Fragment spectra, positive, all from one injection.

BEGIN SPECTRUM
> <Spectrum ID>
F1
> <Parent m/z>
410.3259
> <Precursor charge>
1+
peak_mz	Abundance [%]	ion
357.2791	100	C24H37O2+ (2 H2O + NH3 lost)
358.2842	18
215.1789	16	C16H23+
395.2264	15
135.1172	14	C10H15+
147.1161	14	C11H15+
247.1690	12
275.2007	11
163.1480	10	C12H19+
107.0851	10	C8H11+
133.1004	9	C10H13+
339.2698	9
149.1319	9	C11H17+
161.1318	8	C12H17+
261.1841	8
337.2513	7
109.1019	7	C8H13+
221.1520	7
396.2282	7
189.1651	6
355.2627	6
121.1016	6	C9H13+
175.1478	6	C13H19+
249.1825	6
159.1171	6	C12H15+
195.1374	5	C12H19O2+
126.0200	5
243.2112	5
173.1343	5
213.1625	5
105.0696	5	C8H9+
187.1487	5	C14H19+
209.1529	5	C13H21O2+
321.2579	5	C24H33+ (H11NO4 lost)
211.1465	5
397.3141	4
END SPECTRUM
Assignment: Ion formula C24H44NO4+; adduct and structure open. Class: Steroids and steroid derivatives. RT = 386 s.
Structure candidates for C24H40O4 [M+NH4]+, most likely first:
  Deoxycholic acid, CC(CCC(=O)O)C1CCC2C3CCC4CC(O)CCC4(C)C3CC(O)C12C, p=0.12
  Hyodeoxycholic acid, CC(CCC(=O)O)C1CCC2C3CC(O)C4CC(O)CCC4(C)C3CCC12C, p=0.06
  Isodeoxycholic acid, CC(CCC(=O)O)C1CCC2C3C(O)CC4CCCCC4(C)C3CC(O)C12C, p=0.04
  other, p=0.78

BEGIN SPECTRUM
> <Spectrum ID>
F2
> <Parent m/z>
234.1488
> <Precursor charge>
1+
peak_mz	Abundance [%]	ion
201.1147	100	C13H15NO+•
173.0833	61	C11H11NO+•
172.0760	50	C11H10NO+ (C3H10O lost)
186.0907	29	C12H12NO+ (C2H8O lost)
202.1173	15
189.0760	14
145.0877	12
188.1067	11	C12H14NO+ (C2H6O lost)
216.1372	9
187.0986	6
174.0876	6
157.0896	5
197.0574	4
153.0210	4
END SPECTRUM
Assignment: Ion formula C14H20NO2+; adduct and structure open. Class: Indoles and derivatives. RT = 247 s

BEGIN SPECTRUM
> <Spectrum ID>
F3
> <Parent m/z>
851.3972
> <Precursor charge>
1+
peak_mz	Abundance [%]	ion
437.1940	100	C24H30NaO6+
438.1958	33
187.0616	11
247.0806	6	C10H15O7+
439.1983	4
109.0268	3
421.3428	2
149.1347	2
127.0380	2
END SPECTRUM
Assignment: Ion formula C48H60NaO12+; adduct and structure open. Class: Steroids and steroid derivatives. RT = 373 s

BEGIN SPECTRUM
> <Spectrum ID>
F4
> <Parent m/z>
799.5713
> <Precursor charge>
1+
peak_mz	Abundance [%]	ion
355.2629	100	C24H35O2+
373.2749	73	C24H37O3+
356.2670	29
371.2579	21	C24H35O3+
374.2774	17
389.2675	14
353.2491	14
407.2788	10	C24H39O5+
354.2500	6
372.2629	5
357.2694	3
337.2537	3
261.1842	3
335.2409	3
325.2516	3
390.2751	2
408.2798	2
391.2767	2
213.1613	2
END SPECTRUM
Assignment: Ion formula C48H79O9+; adduct and structure open. This ion alone may not settle the call. RT = 304 s

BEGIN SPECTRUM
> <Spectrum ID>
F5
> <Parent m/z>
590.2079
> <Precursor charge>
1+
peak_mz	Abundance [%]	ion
177.0544	100	C10H9O3+
179.0698	29
137.0600	13
309.0959	12	C14H12F3N4O+
178.0579	12
311.1111	9
373.1863	8
145.0279	5
173.0926	5	C7H13N2O3+
441.1408	5
70.0651	4	C4H8N+
472.2539	4
180.0730	4
136.0762	3
223.0708	3
116.0691	3
129.1018	3
155.0817	3
132.0650	3
147.0770	3
310.0987	3
345.1901	2
120.0802	2
153.1003	2
230.1152	2
END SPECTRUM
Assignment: Ion C25H27F3N9O5+; neutral C25H26F3N9O5, RDBE 16; structure open. RT = 203 s

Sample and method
Source: Acinonyx jubatus
Instrument: maXis
Time: Pre-transition
Material: feces
Health: unhealthy
Treatment: diet change to new meat diet
Method: C18 positive ESI maXis
Study: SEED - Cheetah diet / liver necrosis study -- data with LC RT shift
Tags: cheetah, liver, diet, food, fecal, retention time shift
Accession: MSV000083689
